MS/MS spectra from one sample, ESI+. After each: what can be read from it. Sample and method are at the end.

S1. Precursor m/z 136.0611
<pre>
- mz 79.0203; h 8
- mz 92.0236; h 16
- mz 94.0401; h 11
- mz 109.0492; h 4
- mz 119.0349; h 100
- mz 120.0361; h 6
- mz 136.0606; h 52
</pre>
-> Ion formula C5H6N5+; adduct and structure open. Likely class: Imidazopyrimidines. (p = 1.00). Observed at 14 s.
Assigned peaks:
92.0236 = C4H2N3+ loss of CH4N2
94.0401 = C4H4N3+ loss of CH2N2
119.0349 = C5H3N4+ loss of NH3
136.0606 = C5H6N5+ (precursor)

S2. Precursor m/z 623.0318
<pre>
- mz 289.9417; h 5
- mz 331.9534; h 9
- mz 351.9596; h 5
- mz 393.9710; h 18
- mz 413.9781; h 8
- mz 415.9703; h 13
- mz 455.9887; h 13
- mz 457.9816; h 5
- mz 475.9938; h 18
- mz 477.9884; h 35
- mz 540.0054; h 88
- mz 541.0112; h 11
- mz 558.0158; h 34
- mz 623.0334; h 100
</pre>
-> Unknown. Observed at 84 s.

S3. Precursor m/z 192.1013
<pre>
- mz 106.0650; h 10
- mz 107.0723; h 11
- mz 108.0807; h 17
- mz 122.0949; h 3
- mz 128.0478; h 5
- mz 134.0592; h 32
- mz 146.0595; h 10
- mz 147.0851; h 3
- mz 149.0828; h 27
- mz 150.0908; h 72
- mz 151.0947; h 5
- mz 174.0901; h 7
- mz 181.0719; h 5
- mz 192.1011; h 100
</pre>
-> Ion formula C11H14NO2+; adduct and structure open. Likely class: Pyridines and derivatives. (p = 1.00). Observed at 144 s.
Assigned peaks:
106.0650 = C7H8N+ loss of C4H6O2
107.0723 = C7H9N+•
108.0807 = C7H10N+ loss of C4H4O2
134.0592 = C8H8NO+ loss of C3H6O
146.0595 = C9H8NO+ loss of C2H6O
149.0828 = C9H11NO+•
150.0908 = C9H12NO+ loss of C2H2O
174.0901 = C11H12NO+ loss of H2O
192.1011 = C11H14NO2+ (precursor)

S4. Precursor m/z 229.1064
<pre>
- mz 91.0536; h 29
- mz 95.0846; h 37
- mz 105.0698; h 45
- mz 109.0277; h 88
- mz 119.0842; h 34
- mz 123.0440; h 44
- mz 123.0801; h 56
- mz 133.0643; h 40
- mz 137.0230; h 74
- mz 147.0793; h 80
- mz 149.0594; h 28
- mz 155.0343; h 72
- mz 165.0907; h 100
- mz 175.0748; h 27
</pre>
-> C11H17O5+; most likely C11H16O5 as [M+H]+. No structure assigned. (p = 0.96). Observed at 147 s.
Assigned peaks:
91.0536 = C7H7+
95.0846 = C7H11+
105.0698 = C8H9+
109.0277 = C6H5O2+
119.0842 = C9H11+
133.0643 = C9H9O+ loss of C2H8O4
147.0793 = C10H11O+ loss of CH6O4
149.0594 = C9H9O2+ loss of C2H8O3
155.0343 = C7H7O4+ loss of C4H10O
165.0907 = C10H13O2+ loss of CH2O2 + H2O
175.0748 = C11H11O2+ loss of 3 H2O

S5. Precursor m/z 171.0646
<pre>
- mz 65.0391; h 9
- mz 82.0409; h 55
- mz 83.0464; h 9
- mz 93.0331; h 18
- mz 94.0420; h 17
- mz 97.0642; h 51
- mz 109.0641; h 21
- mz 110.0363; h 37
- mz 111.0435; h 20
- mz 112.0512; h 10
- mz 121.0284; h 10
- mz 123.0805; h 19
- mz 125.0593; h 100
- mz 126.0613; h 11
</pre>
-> C8H11O4+; most likely C8H10O4 as [M+H]+. No structure assigned. (p = 0.99). Observed at 150 s.
Assigned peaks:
65.0391 = C5H5+
93.0331 = C6H5O+ loss of C2H6O3
94.0420 = C6H6O+•
97.0642 = C6H9O+ loss of C2H2O3
109.0641 = C7H9O+ loss of CH2O3
110.0363 = C6H6O2+•
111.0435 = C6H7O2+ loss of C2H4O2
121.0284 = C7H5O2+ loss of CH6O2
125.0593 = C7H9O2+ loss of CH2O2
Ranked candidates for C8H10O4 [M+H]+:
Penicillic acid, C=C(C)C(=O)C(=CC(=O)O)OC: 0.46
5-hydroxy-4-methoxy-5-prop-1-en-2-ylfuran-2-one, C=C(C)C1(O)OC(=O)C=C1OC: 0.08
Aspersclerotiorone G, C=C(OC)C1(O)OC(=O)C=C1C: 0.06
3-methoxy-6,6-dimethylpyran-2,5-dione, COC1=CC(=O)C(C)(C)OC1=O: 0.05
something else: 0.35

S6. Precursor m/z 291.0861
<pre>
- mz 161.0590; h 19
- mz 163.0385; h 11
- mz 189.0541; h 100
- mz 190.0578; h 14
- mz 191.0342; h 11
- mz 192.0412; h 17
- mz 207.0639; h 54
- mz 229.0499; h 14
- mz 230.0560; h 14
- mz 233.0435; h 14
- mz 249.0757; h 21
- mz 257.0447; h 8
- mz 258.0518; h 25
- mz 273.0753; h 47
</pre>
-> C15H15O6+; most likely C15H14O6 as [M+H]+. No structure assigned. (p = 0.97). Observed at 159 s.
Assigned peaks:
161.0590 = C10H9O2+
163.0385 = C9H7O3+
189.0541 = C11H9O3+
191.0342 = C10H7O4+
192.0412 = C10H8O4+•
207.0639 = C11H11O4+ loss of C4H4O2
230.0560 = C13H10O4+•
233.0435 = C12H9O5+ loss of C3H6O
249.0757 = C13H13O5+ loss of C2H2O
257.0447 = C14H9O5+ loss of CH6O
258.0518 = C14H10O5+•
273.0753 = C15H13O5+ loss of H2O

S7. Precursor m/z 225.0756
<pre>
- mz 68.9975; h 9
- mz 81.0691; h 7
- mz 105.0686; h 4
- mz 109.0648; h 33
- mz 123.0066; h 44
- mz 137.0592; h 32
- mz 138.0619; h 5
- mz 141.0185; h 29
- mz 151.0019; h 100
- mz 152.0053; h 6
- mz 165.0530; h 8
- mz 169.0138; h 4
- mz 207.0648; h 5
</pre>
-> C11H13O5+; most likely C11H12O5 as [M+H]+. No structure assigned. (p = 0.87). Observed at 163 s.
Assigned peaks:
68.9975 = C3HO2+
81.0691 = C6H9+
105.0686 = C8H9+
109.0648 = C7H9O+
137.0592 = C8H9O2+ loss of C3H4O3
141.0185 = C6H5O4+ loss of C5H8O
207.0648 = C11H11O4+ loss of H2O

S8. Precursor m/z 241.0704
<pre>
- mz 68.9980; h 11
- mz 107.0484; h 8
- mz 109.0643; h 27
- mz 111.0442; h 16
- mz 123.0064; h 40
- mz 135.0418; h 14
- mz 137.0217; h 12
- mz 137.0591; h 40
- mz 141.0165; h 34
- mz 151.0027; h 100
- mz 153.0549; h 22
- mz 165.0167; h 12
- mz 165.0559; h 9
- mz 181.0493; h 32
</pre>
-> Ion formula C11H13O6+; adduct and structure open. (p = 0.97). Observed at 165 s.
Assigned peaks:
107.0484 = C7H7O+
109.0643 = C7H9O+
111.0442 = C6H7O2+
137.0591 = C8H9O2+
153.0549 = C8H9O3+ loss of C3H4O3
165.0167 = C8H5O4+ loss of C3H8O2
181.0493 = C9H9O4+ loss of C2H4O2
Ranked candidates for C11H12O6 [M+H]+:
CC(=O)OCC12CCC(O1)C1C(=O)OC(=O)C12: 0.19
CC(=O)OC1C2OC(=O)C3C2OC1C3C(C)=O: 0.12
CC(=O)OC(=O)C1CCC2C(=O)OC(=O)C2C1: 0.07
something else: 0.62

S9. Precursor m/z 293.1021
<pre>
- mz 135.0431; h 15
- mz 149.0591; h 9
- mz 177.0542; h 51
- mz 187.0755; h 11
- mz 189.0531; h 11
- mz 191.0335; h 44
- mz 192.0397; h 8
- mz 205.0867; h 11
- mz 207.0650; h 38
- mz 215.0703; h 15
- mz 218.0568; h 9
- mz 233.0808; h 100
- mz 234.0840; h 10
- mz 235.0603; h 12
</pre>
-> C15H17O6+; most likely C15H16O6 as [M+H]+. No structure assigned. Likely class: Isocoumarins and derivatives. (p = 0.98). Observed at 166 s.
Assigned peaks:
135.0431 = C8H7O2+
149.0591 = C9H9O2+
177.0542 = C10H9O3+
187.0755 = C12H11O2+
189.0531 = C11H9O3+
191.0335 = C10H7O4+
207.0650 = C11H11O4+ loss of C4H6O2
215.0703 = C13H11O3+ loss of C2H6O3
233.0808 = C13H13O4+ loss of C2H4O2
235.0603 = C12H11O5+ loss of C3H6O
Ranked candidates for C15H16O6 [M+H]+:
LL-Z1640-6, COc1cc(O)c2c(=O)oc(CC(O)CC(C)=O)cc2c1: 0.38
Peneciraistin D, Cc1c(O)cc2cc(CC(=O)CC(C)O)oc(=O)c2c1O: 0.04
something else: 0.58

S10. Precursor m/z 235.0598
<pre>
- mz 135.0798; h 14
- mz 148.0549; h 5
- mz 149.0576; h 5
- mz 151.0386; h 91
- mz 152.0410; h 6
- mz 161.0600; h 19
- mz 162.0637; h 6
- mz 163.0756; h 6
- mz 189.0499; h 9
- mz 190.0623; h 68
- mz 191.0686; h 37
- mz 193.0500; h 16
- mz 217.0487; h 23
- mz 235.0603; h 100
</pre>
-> Ion formula C12H11O5+; adduct and structure open. May be an in-source fragment. (p = 1.00). Observed at 171 s.
Assigned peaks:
135.0798 = C9H11O+ loss of C3O4
151.0386 = C8H7O3+ loss of C4H4O2
161.0600 = C10H9O2+ loss of C2H2O3
163.0756 = C10H11O2+ loss of C2O3
190.0623 = C11H10O3+•
217.0487 = C12H9O4+ loss of H2O
235.0603 = C12H11O5+ (precursor)

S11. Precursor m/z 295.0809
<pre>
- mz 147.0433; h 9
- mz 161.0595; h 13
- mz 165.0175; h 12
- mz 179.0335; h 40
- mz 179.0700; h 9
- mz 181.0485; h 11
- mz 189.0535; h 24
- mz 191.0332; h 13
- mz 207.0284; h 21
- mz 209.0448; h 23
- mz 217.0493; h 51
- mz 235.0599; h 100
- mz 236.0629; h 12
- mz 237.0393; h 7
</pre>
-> C14H15O7+; most likely C14H14O7 as [M+H]+. No structure assigned. (p = 0.93). Observed at 172 s.
Assigned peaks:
147.0433 = C9H7O2+
161.0595 = C10H9O2+
165.0175 = C8H5O4+
179.0335 = C9H7O4+
179.0700 = C10H11O3+
181.0485 = C9H9O4+
189.0535 = C11H9O3+
191.0332 = C10H7O4+
207.0284 = C10H7O5+ loss of C4H8O2
209.0448 = C10H9O5+ loss of C4H6O2
217.0493 = C12H9O4+ loss of C2H6O3
235.0599 = C12H11O5+ loss of C2H4O2
237.0393 = C11H9O6+ loss of C3H6O
Ranked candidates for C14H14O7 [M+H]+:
CC(=O)CC(O)Cc1cc2c(O)c(O)cc(O)c2c(=O)o1 (in silico): 0.12
CC(=O)CC(O)Cc1cc2cc(O)c(O)c(O)c2c(=O)o1 (in silico): 0.05
something else: 0.83

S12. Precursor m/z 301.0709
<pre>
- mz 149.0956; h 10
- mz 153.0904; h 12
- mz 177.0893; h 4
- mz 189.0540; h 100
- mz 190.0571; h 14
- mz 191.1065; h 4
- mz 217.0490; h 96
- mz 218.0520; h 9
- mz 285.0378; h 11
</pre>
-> Ion formula C16H13O6+; adduct and structure open. (p = 1.00). Observed at 173 s.
Assigned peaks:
189.0540 = C11H9O3+
217.0490 = C12H9O4+ loss of C4H4O2
285.0378 = C15H9O6+ loss of CH4

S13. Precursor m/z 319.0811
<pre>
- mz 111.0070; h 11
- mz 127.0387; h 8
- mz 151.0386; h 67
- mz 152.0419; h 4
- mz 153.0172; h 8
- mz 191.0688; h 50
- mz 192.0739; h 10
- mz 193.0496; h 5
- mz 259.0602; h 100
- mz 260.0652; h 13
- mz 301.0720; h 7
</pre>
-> [M+H]+, C16H14O7, Cc1cc(O)cc2c1C(=O)CC(O)(Cc1cc(=O)cc(O)o1)O2, Octoketide 4b [level 2]. Compound class: Organoheterocyclic compounds / Benzopyrans. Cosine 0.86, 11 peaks. Observed at 177 s.
Assigned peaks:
111.0070 = C5H3O3+ (*c1cc(=O)cc(O)o1)
127.0387 = C6H7O3+ (*Cc1cc(=O)cc(O)o1)
151.0386 = C8H7O3+
153.0172 = C7H5O4+
191.0688 = C11H11O3+
193.0496 = C10H9O4+ (*C1(O)CC(=O)c2c(C)cc(O)cc2O1)
259.0602 = C14H11O5+ loss of C2H4O2

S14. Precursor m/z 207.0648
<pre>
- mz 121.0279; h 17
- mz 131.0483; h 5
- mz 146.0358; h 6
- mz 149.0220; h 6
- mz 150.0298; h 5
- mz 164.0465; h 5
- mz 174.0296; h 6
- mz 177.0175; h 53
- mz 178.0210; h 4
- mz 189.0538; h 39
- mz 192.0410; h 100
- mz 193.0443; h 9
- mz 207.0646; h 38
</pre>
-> Ion formula C11H11O4+; adduct and structure open. (p = 1.00). Observed at 178 s.
Assigned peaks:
121.0279 = C7H5O2+ loss of C4H6O2
131.0483 = C9H7O+ loss of C2H4O3
149.0220 = C8H5O3+ loss of C3H6O
177.0175 = C9H5O4+ loss of C2H6
189.0538 = C11H9O3+ loss of H2O
192.0410 = C10H8O4+•
207.0646 = C11H11O4+ (precursor)

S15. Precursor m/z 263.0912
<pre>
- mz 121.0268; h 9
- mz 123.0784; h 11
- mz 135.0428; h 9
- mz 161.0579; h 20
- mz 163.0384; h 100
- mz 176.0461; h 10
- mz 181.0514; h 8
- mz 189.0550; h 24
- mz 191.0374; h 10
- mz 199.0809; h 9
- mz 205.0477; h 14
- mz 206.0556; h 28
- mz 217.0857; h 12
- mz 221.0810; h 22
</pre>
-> Ion formula C14H15O5+; adduct and structure open. (p = 0.99). Observed at 182 s.
Assigned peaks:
135.0428 = C8H7O2+
163.0384 = C9H7O3+
217.0857 = C13H13O3+ loss of CH2O2
221.0810 = C12H13O4+ loss of C2H2O

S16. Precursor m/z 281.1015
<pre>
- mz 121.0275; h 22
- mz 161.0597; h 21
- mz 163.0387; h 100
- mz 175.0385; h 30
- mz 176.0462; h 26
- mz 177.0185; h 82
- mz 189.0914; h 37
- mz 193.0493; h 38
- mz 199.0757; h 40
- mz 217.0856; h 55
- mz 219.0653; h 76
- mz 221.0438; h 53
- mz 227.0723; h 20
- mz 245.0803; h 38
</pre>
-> C14H17O6+; most likely C14H16O6 as [M+H]+. No structure assigned. Likely class: Isocoumarins and derivatives. (p = 0.91). Observed at 184 s.
Assigned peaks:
121.0275 = C7H5O2+
161.0597 = C10H9O2+
163.0387 = C9H7O3+
175.0385 = C10H7O3+
176.0462 = C10H8O3+•
177.0185 = C9H5O4+
189.0914 = C12H13O2+ loss of C2H4O4
193.0493 = C10H9O4+ loss of C4H8O2
217.0856 = C13H13O3+ loss of CH2O2 + H2O
219.0653 = C12H11O4+ loss of C2H6O2
221.0438 = C11H9O5+ loss of C3H8O
245.0803 = C14H13O4+ loss of 2 H2O
Ranked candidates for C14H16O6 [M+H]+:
CC(O)CC(O)Cc1cc2cc(O)cc(O)c2c(=O)o1: 0.44
something else: 0.56

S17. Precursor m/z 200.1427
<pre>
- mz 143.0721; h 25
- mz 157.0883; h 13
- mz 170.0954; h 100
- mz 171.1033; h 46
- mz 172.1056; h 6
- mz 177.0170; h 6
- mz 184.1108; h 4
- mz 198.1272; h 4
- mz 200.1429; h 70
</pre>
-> C14H18N+; most likely C14H17N as [M+H]+. No structure assigned. Likely class: Quinolines and derivatives. (p = 0.95). Observed at 185 s.
Assigned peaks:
143.0721 = C10H9N+•
157.0883 = C11H11N+•
170.0954 = C12H12N+ loss of C2H6
171.1033 = C12H13N+•
184.1108 = C13H14N+ loss of CH4
200.1429 = C14H18N+ (precursor)

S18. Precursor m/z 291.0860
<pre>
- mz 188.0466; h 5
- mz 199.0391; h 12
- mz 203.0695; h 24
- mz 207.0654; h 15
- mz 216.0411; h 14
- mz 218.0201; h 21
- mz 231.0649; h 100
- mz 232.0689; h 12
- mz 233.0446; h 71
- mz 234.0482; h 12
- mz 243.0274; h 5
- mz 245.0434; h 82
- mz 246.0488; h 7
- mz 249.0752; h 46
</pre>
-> Formula C15H14O6, ion [M+H]+. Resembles Fonsecin (COc1cc(O)cc2cc3c(c(O)c12)C(=O)CC(C)(O)O3) but not peak for peak; possibly an isomer. Belongs to Organoheterocyclic compounds > Naphthopyrans. Observed at 198 s.
Assigned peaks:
199.0391 = C12H7O3+ loss of C3H8O3
203.0695 = C12H11O3+ loss of C3H4O3
207.0654 = C11H11O4+ loss of C4H4O2
216.0411 = C12H8O4+•
218.0201 = C11H6O5+•
231.0649 = C13H11O4+ loss of C2H4O2
233.0446 = C12H9O5+ loss of C3H6O
249.0752 = C13H13O5+ loss of C2H2O

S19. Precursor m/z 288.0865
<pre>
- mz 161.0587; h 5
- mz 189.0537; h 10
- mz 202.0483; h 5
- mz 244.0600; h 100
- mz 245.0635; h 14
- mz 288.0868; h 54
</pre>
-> Tentative composition C15H14NO5+. (p = 0.86). Observed at 200 s.
Assigned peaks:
161.0587 = C10H9O2+
189.0537 = C11H9O3+ loss of C4H5NO2
202.0483 = C11H8NO3+ loss of C4H6O2
244.0600 = C13H10NO4+ loss of C2H4O
288.0868 = C15H14NO5+ (precursor)
Ranked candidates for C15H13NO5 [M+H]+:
Michigazone, COc1cc2nc3cc(CO)ccc3oc-2c(OC)c1=O: 0.13
2-(4,8-dimethoxyfuro[2,3-b]quinolin-7-yl)oxyacetaldehyde, COc1c2ccoc2nc2c(OC)c(OCC=O)ccc12: 0.07
COc1c(O)ccc2c1-c1oc(C(C)C)nc1C(=O)C2=O: 0.06
something else: 0.74

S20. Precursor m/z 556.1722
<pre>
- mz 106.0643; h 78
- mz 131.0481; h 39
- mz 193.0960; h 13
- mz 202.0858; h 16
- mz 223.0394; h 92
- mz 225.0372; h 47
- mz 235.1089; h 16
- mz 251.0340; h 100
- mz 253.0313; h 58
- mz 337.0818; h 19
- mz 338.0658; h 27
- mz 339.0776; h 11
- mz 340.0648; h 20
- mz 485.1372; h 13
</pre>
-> C24H32Cl2N5O6+; most likely C24H31Cl2N5O6 as [M+H]+. No structure assigned. Likely class: Peptidomimetics. (p = 0.92). Observed at 200 s.
Assigned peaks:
106.0643 = C7H8N+
131.0481 = C9H7O+
193.0960 = C10H13N2O2+
202.0858 = C12H12NO2+
223.0394 = C8H13Cl2N2O+
225.0372 = C5H10ClN4O4+
235.1089 = C11H20ClO3+
253.0313 = C9H7N3O6+•
338.0658 = C12H18Cl2N3O4+
Ranked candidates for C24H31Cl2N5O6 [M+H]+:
Deoxy-Cyclochlorotine, CCC1NC(=O)C2C(Cl)C(Cl)CN2C(=O)C(C)NC(=O)CC(c2ccccc2)NC(=O)C(CO)NC1=O: 0.30
something else: 0.70

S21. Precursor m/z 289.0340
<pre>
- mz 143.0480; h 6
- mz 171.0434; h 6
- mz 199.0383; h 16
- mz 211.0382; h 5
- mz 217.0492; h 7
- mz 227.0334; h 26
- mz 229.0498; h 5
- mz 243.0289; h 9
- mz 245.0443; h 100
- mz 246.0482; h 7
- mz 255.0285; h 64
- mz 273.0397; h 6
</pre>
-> Ion formula C14H9O7+; adduct and structure open. (p = 0.99). Observed at 204 s.
Assigned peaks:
143.0480 = C10H7O+
171.0434 = C11H7O2+
199.0383 = C12H7O3+ loss of C2H2O4
211.0382 = C13H7O3+ loss of CH2O4
217.0492 = C12H9O4+ loss of C2O3
227.0334 = C13H7O4+ loss of CH2O3
243.0289 = C13H7O5+ loss of CH2O2
245.0443 = C13H9O5+ loss of CO2

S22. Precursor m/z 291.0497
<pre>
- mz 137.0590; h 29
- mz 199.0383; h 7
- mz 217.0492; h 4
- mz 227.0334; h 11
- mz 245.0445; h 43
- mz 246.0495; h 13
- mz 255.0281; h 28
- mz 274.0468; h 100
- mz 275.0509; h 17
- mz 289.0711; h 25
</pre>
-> C14H11O7+; most likely C14H10O7 as [M+H]+. No structure assigned. (p = 0.76). Observed at 208 s.
Assigned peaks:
199.0383 = C12H7O3+ loss of C2H4O4
217.0492 = C12H9O4+ loss of C2H2O3
227.0334 = C13H7O4+ loss of CH2O2 + H2O
245.0445 = C13H9O5+ loss of CH2O2
274.0468 = C14H10O6+•

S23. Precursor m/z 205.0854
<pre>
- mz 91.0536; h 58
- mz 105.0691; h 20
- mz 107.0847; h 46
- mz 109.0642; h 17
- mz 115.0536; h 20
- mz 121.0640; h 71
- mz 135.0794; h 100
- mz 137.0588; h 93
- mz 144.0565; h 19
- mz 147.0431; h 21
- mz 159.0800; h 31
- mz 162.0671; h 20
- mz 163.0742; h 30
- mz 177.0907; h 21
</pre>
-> Ion formula C12H13O3+; adduct and structure open. (p = 1.00). Observed at 219 s.
Assigned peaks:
91.0536 = C7H7+
105.0691 = C8H9+
107.0847 = C8H11+ loss of C4H2O3
109.0642 = C7H9O+ loss of C5H4O2
115.0536 = C9H7+ loss of C3H6O3
121.0640 = C8H9O+ loss of C4H4O2
135.0794 = C9H11O+ loss of C3H2O2
137.0588 = C8H9O2+ loss of C4H4O
144.0565 = C10H8O+•
147.0431 = C9H7O2+ loss of C3H6O
159.0800 = C11H11O+ loss of CH2O2
162.0671 = C10H10O2+•
163.0742 = C10H11O2+ loss of C2H2O
177.0907 = C11H13O2+ loss of CO

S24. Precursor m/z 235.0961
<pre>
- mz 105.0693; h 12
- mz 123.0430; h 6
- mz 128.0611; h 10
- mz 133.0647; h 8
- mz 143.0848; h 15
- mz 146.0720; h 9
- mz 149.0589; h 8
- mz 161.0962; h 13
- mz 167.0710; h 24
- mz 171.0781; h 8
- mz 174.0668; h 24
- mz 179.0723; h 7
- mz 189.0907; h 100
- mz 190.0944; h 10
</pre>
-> Ion formula C13H15O4+; adduct and structure open. (p = 1.00). Observed at 220 s.
Assigned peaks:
105.0693 = C8H9+
133.0647 = C9H9O+
143.0848 = C11H11+ loss of C2H4O4
149.0589 = C9H9O2+ loss of C4H6O2
161.0962 = C11H13O+ loss of C2H2O3
174.0668 = C11H10O2+•
189.0907 = C12H13O2+ loss of CH2O2

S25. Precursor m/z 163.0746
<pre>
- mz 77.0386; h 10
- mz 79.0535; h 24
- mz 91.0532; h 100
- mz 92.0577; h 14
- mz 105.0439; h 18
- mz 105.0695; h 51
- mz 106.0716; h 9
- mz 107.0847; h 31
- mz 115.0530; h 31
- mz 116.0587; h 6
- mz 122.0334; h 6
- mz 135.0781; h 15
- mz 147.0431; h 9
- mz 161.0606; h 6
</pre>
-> Ion formula C10H11O2+; adduct and structure open. May be an in-source fragment. (p = 0.94). Observed at 220 s.
Assigned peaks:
77.0386 = C6H5+ loss of C4H6O2
79.0535 = C6H7+ loss of C4H4O2
91.0532 = C7H7+ loss of C3H4O2
105.0695 = C8H9+ loss of C2H2O2
107.0847 = C8H11+ loss of C2O2
115.0530 = C9H7+ loss of CH4O2
147.0431 = C9H7O2+ loss of CH4

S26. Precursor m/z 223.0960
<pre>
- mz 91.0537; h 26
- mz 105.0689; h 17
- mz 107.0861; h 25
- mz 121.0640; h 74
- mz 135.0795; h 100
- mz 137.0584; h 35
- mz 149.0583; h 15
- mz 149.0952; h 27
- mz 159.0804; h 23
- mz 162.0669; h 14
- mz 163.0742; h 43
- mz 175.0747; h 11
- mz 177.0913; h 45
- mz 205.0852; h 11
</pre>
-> Ion formula C12H15O4+; adduct and structure open. (p = 1.00). Observed at 220 s.
Assigned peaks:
91.0537 = C7H7+
105.0689 = C8H9+
107.0861 = C8H11+
121.0640 = C8H9O+
135.0795 = C9H11O+ loss of C3H4O3
137.0584 = C8H9O2+ loss of C4H6O2
149.0583 = C9H9O2+ loss of C3H6O2
149.0952 = C10H13O+ loss of C2H2O3
159.0804 = C11H11O+ loss of CH2O2 + H2O
162.0669 = C10H10O2+•
163.0742 = C10H11O2+ loss of C2H4O2
175.0747 = C11H11O2+ loss of CH4O2
177.0913 = C11H13O2+ loss of CH2O2
205.0852 = C12H13O3+ loss of H2O

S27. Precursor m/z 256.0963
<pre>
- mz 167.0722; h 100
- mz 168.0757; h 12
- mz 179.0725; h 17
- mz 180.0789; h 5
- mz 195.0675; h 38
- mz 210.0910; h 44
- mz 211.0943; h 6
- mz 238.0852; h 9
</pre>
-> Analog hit: Cridanimod | O=C(O)Cn1c2ccccc2c(=O)c2ccccc21 | [M+H]+ | delta +2.0157 | +H2. Formula C15H13NO3, [M+H]+. The formula is firmer than the structure. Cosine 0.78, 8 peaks. Observed at 221 s.
Assigned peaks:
167.0722 = C12H9N+•
179.0725 = C13H9N+•
195.0675 = C13H9NO+•
210.0910 = C14H12NO+ loss of CH2O2
238.0852 = C15H12NO2+ loss of H2O

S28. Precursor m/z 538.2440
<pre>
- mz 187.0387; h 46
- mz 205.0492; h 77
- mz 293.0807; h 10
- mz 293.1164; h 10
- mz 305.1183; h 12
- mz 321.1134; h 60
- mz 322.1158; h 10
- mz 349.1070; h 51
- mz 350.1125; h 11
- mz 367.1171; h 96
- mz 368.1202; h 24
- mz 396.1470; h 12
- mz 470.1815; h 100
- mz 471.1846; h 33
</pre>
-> Not annotated. Observed at 222 s.

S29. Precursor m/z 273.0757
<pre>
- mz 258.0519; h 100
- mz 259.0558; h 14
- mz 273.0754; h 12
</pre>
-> C15H13O5+; most likely C15H12O5 as [M+H]+. No structure assigned. Likely class: Naphthopyrans. (p = 1.00). Observed at 224 s.
Assigned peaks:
258.0519 = C14H10O5+•
273.0754 = C15H13O5+ (precursor)
Ranked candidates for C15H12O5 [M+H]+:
COc1cc(O)cc2cc3oc(C)cc(=O)c3c(O)c12: 0.07
Rubrofusarin, COc1cc(O)c2c(O)c3c(=O)cc(C)oc3cc2c1: 0.05
2-acetyl-4-methoxy-7-methylfuro[3,2-g]chromen-5-one, COc1c2cc(C(C)=O)oc2cc2oc(C)cc(=O)c12: 0.04
something else: 0.84

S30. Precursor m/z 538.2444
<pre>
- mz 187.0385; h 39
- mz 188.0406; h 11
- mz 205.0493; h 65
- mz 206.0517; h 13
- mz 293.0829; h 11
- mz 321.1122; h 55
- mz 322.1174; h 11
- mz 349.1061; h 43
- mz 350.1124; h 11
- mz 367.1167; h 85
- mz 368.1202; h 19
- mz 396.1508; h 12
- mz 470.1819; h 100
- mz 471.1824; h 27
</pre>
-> Unassigned. Observed at 225 s.

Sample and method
Organism or sample type: Mycochaetophora gentianae
Instrument: impact HD
Preparation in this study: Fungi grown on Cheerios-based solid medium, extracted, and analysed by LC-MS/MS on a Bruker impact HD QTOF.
Material: fungal culture extract
Medium: Cheerios-based medium
Study: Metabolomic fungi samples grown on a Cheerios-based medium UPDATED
Tags: Metabolomic, fungi, Microbes, Cheerios
Repository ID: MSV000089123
